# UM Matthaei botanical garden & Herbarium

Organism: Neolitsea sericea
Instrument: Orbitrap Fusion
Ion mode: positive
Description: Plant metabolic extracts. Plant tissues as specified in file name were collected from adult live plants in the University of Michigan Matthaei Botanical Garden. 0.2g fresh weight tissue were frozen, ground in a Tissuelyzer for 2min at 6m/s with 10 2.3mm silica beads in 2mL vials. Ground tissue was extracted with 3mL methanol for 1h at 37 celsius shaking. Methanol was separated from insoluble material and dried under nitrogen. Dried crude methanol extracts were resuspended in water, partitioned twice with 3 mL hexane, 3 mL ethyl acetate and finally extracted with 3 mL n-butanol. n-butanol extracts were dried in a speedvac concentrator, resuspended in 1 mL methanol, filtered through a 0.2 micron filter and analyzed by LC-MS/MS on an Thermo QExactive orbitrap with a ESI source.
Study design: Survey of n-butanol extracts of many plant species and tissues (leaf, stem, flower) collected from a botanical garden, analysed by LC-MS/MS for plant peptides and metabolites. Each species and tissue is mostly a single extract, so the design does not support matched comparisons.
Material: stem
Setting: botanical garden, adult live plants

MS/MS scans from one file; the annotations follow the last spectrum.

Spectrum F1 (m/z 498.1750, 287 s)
139.0387	999	C7H7O3+
163.0385	137	C9H7O3+
256.0591	207	C14H10NO4+
259.0841	225	C14H13NO4+•
268.0591	205	C15H10NO4+
286.0694	234
298.0698	90	C16H12NO5+
342.1313	77
360.1425	417	C19H22NO6+
378.0962	77	C21H16NO6+
397.1145	161	C21H19NO7+•
406.0911	81
424.1019	88	C22H18NO8+
498.1729	763	C26H28NO9+ (precursor)
Spectrum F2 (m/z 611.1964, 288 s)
71.0497	181	C4H7O+
85.0288	252	C4H5O2+
129.0546	109	C6H9O3+
153.0180	50	C7H5O4+
177.0544	54	C10H9O3+
195.0282	145	C9H7O5+
219.0285	55	C11H7O5+
263.0542	128	C13H11O6+
281.0650	40	C13H13O7+
303.0856	999	C16H15O6+
345.0969	58	C18H17O7+
369.0954	80	C20H17O7+
395.1138	29
413.1207	62
Spectrum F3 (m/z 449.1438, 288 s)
69.0340	217	C4H5O+
71.0496	190	C4H7O+
85.0288	251	C4H5O2+
177.0545	131	C10H9O3+
195.0283	557	C9H7O5+
219.0284	300	C11H7O5+
245.0443	261	C13H9O5+
263.0543	999	C13H11O6+
287.0543	237	C15H11O6+
303.0859	397	C16H15O6+
345.0957	150	C18H17O7+
369.0959	175	C20H17O7+
395.1130	180	C22H19O7+
413.1233	217	C22H21O8+
Spectrum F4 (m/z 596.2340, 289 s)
137.0594	241	C8H9O2+
151.0386	350	C8H7O3+
177.0909	83	C11H13O2+
187.0748	132	C12H11O2+
189.0906	114	C12H13O2+
203.0697	409	C12H11O3+
205.0854	376	C12H13O3+
233.0803	999	C13H13O4+
307.0960	85	C19H15O4+
311.1257	120
321.1107	125	C20H17O4+
327.1218	173	C19H19O5+
339.1220	226	C20H19O5+
357.1320	240	C20H21O6+
Spectrum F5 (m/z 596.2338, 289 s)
85.0288	94	C4H5O2+
137.0595	252	C8H9O2+
145.0646	87	C10H9O+
151.0387	388	C8H7O3+
187.0750	159	C12H11O2+
189.0906	154	C12H13O2+
203.0698	462	C12H11O3+
205.0855	380	C12H13O3+
233.0803	999	C13H13O4+
311.1269	139	C19H19O4+
321.1114	129	C20H17O4+
327.1219	213	C19H19O5+
339.1221	253	C20H19O5+
357.1324	238	C20H21O6+
Spectrum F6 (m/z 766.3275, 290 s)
137.0600	33
163.0754	31
167.0709	77	C9H11O3+
189.0916	33
313.1086	61
327.1225	126	C19H19O5+
339.1223	51	C20H19O5+
341.1380	53	C20H21O5+
359.1479	999	C20H23O6+
361.1629	75	C20H25O6+
371.1476	137	C21H23O6+
373.1657	41
604.2537	185	C34H38NO9+
746.9611	46
Spectrum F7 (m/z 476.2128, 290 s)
57.0343	65	C3H5O+
69.0340	234	C4H5O+
73.0290	189	C3H5O2+
85.0287	348	C4H5O2+
87.0444	394	C4H7O2+
97.0286	525	C5H5O2+
115.0391	944	C5H7O3+
127.0390	126	C6H7O3+
133.0493	999	C5H9O4+
137.0595	102	C8H9O2+
145.0494	176	C6H9O4+
150.0763	132	C5H12NO4+
165.0907	694	C10H13O2+
241.0717	60
Spectrum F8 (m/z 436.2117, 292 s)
93.0702	8
120.0808	6
121.0648	228	C8H9O+
164.0704	12	C9H10NO2+
196.0962	27	C10H14NO3+
234.0843	6
284.1272	33	C17H18NO3+
316.1535	267	C18H22NO4+
404.1856	11	C25H26NO4+
418.0927	9
436.2110	999	C26H30NO5+ (precursor)
Spectrum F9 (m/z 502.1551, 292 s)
85.0288	210	C4H5O2+
97.0286	89	C5H5O2+
105.0183	121	C3H5O4+
109.0285	94	C6H5O2+
127.0389	243	C6H7O3+
145.0491	117	C6H9O4+
159.0280	77	C6H7O5+
177.0543	341	C10H9O3+
187.0389	142	C11H7O3+
219.0647	999	C12H11O4+
231.0491	41	C9H11O7+
237.0753	156	C12H13O5+
261.0755	87	C14H13O5+
345.0958	42	C18H17O7+
Spectrum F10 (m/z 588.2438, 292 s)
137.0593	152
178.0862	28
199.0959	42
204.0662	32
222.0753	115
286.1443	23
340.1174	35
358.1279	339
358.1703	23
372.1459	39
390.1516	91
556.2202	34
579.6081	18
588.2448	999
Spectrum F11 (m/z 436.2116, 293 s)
93.0702	6
121.0647	205	C8H9O+
164.0700	11	C9H10NO2+
196.0964	21	C10H14NO3+
284.1273	31	C17H18NO3+
316.1534	264	C18H22NO4+
404.1840	11	C25H26NO4+
436.2107	999	C26H30NO5+ (precursor)
Spectrum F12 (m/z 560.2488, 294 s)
123.0441	31
137.0594	86	C8H9O2+
154.0858	105	C8H12NO2+
171.1164	39
199.1112	43	C14H15O+
217.1217	24
227.1055	29
245.1166	999	C15H17O3+
247.1325	72	C15H19O3+
316.1383	48	C14H22NO7+
398.1953	777	C23H28NO5+
560.2481	231	C29H38NO10+ (precursor)
Spectrum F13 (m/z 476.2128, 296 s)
57.0342	51	C3H5O+
69.0340	220	C4H5O+
85.0288	209	C4H5O2+
87.0444	441	C4H7O2+
97.0286	405	C5H5O2+
115.0390	999	C5H7O3+
127.0387	46	C6H7O3+
133.0493	962	C5H9O4+
137.0595	88
145.0492	94	C6H9O4+
150.0758	139	C5H12NO4+
165.0907	564	C10H13O2+
189.0906	51	C12H13O2+
207.1011	78	C12H15O3+
Spectrum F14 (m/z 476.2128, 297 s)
69.0341	227	C4H5O+
83.0497	50
85.0289	151	C4H5O2+
87.0443	401	C4H7O2+
97.0287	420	C5H5O2+
115.0390	999	C5H7O3+
127.0383	50	C6H7O3+
133.0494	999	C5H9O4+
137.0600	116
145.0488	50	C6H9O4+
150.0757	123	C5H12NO4+
165.0906	550	C10H13O2+
207.1016	48	C12H15O3+
310.1649	98
Spectrum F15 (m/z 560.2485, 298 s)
127.0384	32
137.0592	88	C8H9O2+
154.0857	220	C8H12NO2+
164.0703	342	C9H10NO2+
245.1166	442	C15H17O3+
247.1327	43	C15H19O3+
251.1146	40
261.0746	37
267.0863	91	C13H15O6+
296.1124	386	C14H18NO6+
314.1226	999	C14H20NO7+
316.1376	189	C14H22NO7+
398.1958	137	C23H28NO5+
560.2486	603	C29H38NO10+ (precursor)
Spectrum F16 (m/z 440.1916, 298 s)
97.0287	57	C5H5O2+
147.0800	103	C10H11O+
171.0799	438	C12H11O+
179.0699	317	C10H11O3+
187.1110	84	C13H15O+
197.0954	279	C14H13O+
199.1115	98	C14H15O+
213.0909	51	C14H13O2+
215.1062	346	C14H15O2+
217.0856	178	C13H13O3+
225.0905	154	C15H13O2+
243.1010	390	C15H15O3+
246.1202	51
261.1115	999	C15H17O4+
Spectrum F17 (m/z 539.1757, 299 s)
95.0493	29
123.0439	80	C7H7O2+
135.0438	49	C8H7O2+
137.0595	41	C8H9O2+
151.0387	474	C8H7O3+
153.0552	30
165.0543	999	C9H9O3+
167.0699	24
183.0646	53	C9H11O4+
193.0491	143	C10H9O4+
211.0597	41	C10H11O5+
225.0753	160	C11H13O5+
285.0749	47	C16H13O5+
317.1009	25
Spectrum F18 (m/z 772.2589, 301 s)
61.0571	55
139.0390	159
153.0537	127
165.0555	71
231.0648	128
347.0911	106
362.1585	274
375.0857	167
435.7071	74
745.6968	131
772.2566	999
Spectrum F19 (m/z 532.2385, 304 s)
71.0497	448	C4H7O+
75.0445	51	C3H7O2+
83.0496	76	C5H7O+
85.0288	999	C4H5O2+
85.0652	91	C5H9O+
111.0442	71	C6H7O2+
123.0439	317	C7H7O2+
127.0387	88	C6H7O3+
129.0545	807	C6H9O3+
145.0494	146	C6H9O4+
147.0649	362	C6H11O4+
163.0600	52	C6H11O5+
164.0914	50	C6H14NO4+
213.1112	95	C11H17O4+
Spectrum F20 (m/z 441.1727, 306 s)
193.1202	16
245.0622	23	C8H14NaO7+
289.0514	91
355.1706	54
379.1745	9
397.1824	420	C18H30NaO8+
441.1721	999	C19H30NaO10+ (precursor)

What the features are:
F1 (498.1750): C26H28NO9+; most likely C26H27NO9 as [M+H]+. No structure assigned. Estimated probability 0.90.
F2 (611.1964): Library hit: Neohesperidin; C28H34O15; [M+H]+; COc1ccc(C2CC(=O)c3c(O)cc(OC4OC(CO)C(O)C(O)C4OC4OC(C)C(O)C(O)C4O)cc3O2)cc1O. Could also be Hesperidin (COc1ccc(C2CC(=O)c3c(O)cc(OC4OC(COC5OC(C)C(O)C(O)C5O)C(O)C(O)C4O)cc3O2)cc1O).
F3 (449.1438): C22H25O10+; most likely C22H24O10 as [M+H]+. No structure assigned. Estimated probability 0.99.
F4 (596.2340): Level 2: 8-Hydroxypinoresinol-acetat | C28H34O13 | [M+NH4]+ | COc1cc(C2OCC3(OC(C)=O)C(c4ccc(OC5OC(CO)C(O)C(O)C5O)c(OC)c4)OCC23)ccc1O Stereochemistry is not determined.
F5 (596.2338): Neutral formula C28H34O13 ([M+NH4]+); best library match 8-Hydroxypinoresinol-acetat, SMILES COc1cc(C2OCC3(OC(C)=O)C(c4ccc(OC5OC(CO)C(O)C(O)C5O)c(OC)c4)OCC23)ccc1O. Regioisomers cannot be ruled out by MS2.
F6 (766.3275): C37H52NO16+; most likely C37H48O16 as [M+NH4]+. No structure assigned.
F7 (476.2128): C21H34NO11+; most likely C21H30O11 as [M+NH4]+. No structure assigned.
Structure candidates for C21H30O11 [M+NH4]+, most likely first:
  0.50 2-Methoxy-4-allylphenyl 6-O-apio-furanosyl-glucopyranoside, C=CCc1ccc(OC2OC(COC3OCC(O)(CO)C3O)C(O)C(O)C2O)c(OC)c1
  0.04 Gein, C=CCc1ccc(OC2OC(COC3OCC(O)C(O)C3O)C(O)C(O)C2O)c(OC)c1
  0.46 none of these
F8 (436.2117): C26H30NO5+; most likely C26H29NO5 as [M+H]+. No structure assigned. Estimated probability 0.89.
F9 (502.1551): C21H28NO13+; most likely C21H24O13 as [M+NH4]+. No structure assigned. Estimated probability 1.00.
F10 (588.2438): Unassigned.
F11 (436.2116): C26H30NO5+; most likely C26H29NO5 as [M+H]+. No structure assigned. Estimated probability 0.89.
F12 (560.2488): Composition C29H38NO10+; not identified further.
F13 (476.2128): Level 3: related to the [M+NH4]+ ion of a known compound, CC(C)=CCc1cc(OC2OC(COC3OCC(O)(CO)C3O)C(O)C(O)C2O)ccc1O, with -CH2 (-14.0157 Da). (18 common, 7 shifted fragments) Likely C21H30O11, observed as [M+NH4]+. Likely change: one CH2 fewer (demethylated form or lower homolog). The formula is firmer than the structure.
F14 (476.2128): Level 3: related to the [M+NH4]+ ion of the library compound, CC(C)=CCc1cc(OC2OC(COC3OCC(O)(CO)C3O)C(O)C(O)C2O)ccc1O, with -CH2 (-14.0157 Da). 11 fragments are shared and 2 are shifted. Ion C21H34NO11+, neutral C21H30O11. The link is tentative.
F15 (560.2485): Best ion formula, uncertain: C29H38NO10+.
F16 (440.1916): C21H30NO9+; most likely C21H26O9 as [M+NH4]+. No structure assigned.
F17 (539.1757): Composition C25H31O13+; not identified further.
F18 (772.2589): Not annotated.
F19 (532.2385): C24H38NO12+; most likely C24H34O12 as [M+NH4]+. No structure assigned.
F20 (441.1727): C19H30NaO10+; most likely C19H30O10 as [M+Na]+. No structure assigned. Estimated probability 0.99.
